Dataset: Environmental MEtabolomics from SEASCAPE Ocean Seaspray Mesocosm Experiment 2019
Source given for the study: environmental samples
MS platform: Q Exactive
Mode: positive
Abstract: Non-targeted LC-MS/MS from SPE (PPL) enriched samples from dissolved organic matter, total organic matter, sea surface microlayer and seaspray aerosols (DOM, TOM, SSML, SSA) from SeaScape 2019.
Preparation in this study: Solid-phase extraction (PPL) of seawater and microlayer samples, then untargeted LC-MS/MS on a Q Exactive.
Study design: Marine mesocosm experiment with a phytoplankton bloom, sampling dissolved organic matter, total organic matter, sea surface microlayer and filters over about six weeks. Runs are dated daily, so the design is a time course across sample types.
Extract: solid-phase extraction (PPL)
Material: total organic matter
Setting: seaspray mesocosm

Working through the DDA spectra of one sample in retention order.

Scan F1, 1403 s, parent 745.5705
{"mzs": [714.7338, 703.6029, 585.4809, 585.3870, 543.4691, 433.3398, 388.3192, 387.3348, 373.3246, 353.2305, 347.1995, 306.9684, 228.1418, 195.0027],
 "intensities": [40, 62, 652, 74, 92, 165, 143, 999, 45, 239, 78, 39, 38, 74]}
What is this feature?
Unknown.

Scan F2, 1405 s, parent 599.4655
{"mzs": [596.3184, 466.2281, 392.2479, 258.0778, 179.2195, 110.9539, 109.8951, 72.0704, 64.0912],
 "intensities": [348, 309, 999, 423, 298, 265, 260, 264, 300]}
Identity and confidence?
Not annotated.

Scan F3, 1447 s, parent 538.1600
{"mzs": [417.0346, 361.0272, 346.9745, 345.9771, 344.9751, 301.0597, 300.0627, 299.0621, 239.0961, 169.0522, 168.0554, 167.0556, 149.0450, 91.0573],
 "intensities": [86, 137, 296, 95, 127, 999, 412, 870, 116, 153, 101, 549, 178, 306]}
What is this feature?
No confident match or formula.

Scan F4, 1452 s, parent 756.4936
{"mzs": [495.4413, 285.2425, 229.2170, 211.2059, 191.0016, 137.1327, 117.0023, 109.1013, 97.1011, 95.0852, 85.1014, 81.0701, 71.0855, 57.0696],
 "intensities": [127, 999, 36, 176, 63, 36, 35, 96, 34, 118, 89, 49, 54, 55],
 "ion": ["C31H59O4+", "C17H33O3+", "", "C14H27O+", "C6H7O5S+", "", "", "C8H13+", "", "C7H11+", "C6H13+", "C6H9+", "C5H11+", "C4H9+"]}
What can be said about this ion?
Head-group and chain ions give sulfoquinovosyldiacylglycerol: SQDG 14:0_14:0, C37H70O12S, [M+NH4]+.

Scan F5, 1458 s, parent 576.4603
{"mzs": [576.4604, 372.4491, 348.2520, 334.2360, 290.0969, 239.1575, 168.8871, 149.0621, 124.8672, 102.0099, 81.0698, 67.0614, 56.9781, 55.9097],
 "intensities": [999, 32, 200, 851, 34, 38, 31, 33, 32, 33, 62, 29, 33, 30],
 "ion": ["C33H63NNaO5+ precursor", "", "C19H35NNaO3+", "C18H33NNaO3+", "", "", "", "", "", "", "C6H9+", "", "", ""]}
Best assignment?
Ion C33H63NNaO5+, likely [M+Na]+ of C33H63NO5; structure open.
Candidates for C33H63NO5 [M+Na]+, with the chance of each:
NAGly 15:0/16:0, CCCCCCCCCCCCCCC(=O)OC(CCCCCCCC)CCCCCCC(=O)NCC(=O)O, p=0.30
Topostin B-553, CCCCCCCCCCCCCC(CC(=O)NCC(=O)O)OC(=O)CCCCCCCCCCCC(C)C, p=0.08
CC(C)CCCCCCCCCCCC(CC(=O)NCC(=O)O)OC(=O)CCCCCCCCCCC(C)C, p=0.06
CC(C)CCCCCCCCCCCC(=O)OC(CCCCCCCCCCC(C)C)CC(=O)NCC(=O)O, p=0.04
2-(9-tetradecanoyloxyheptadecanoylamino)acetic acid, CCCCCCCCCCCCCC(=O)OC(CCCCCCCC)CCCCCCCC(=O)NCC(=O)O, p=0.04
other, p=0.48

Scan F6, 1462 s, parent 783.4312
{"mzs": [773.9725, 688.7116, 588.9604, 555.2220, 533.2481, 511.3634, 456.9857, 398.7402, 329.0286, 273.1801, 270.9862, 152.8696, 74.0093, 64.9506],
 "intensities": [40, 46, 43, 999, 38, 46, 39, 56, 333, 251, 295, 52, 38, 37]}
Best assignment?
Unknown.

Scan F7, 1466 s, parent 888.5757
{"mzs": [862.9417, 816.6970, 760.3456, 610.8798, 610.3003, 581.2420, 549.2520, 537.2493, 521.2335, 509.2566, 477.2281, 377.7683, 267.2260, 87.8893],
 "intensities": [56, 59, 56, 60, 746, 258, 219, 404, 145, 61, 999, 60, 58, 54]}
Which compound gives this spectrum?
No annotation.

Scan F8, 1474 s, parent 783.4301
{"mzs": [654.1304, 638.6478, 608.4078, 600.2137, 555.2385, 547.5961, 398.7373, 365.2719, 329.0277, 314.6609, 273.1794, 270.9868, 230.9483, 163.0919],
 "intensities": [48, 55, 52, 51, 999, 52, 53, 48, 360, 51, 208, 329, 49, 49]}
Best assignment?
Not annotated.
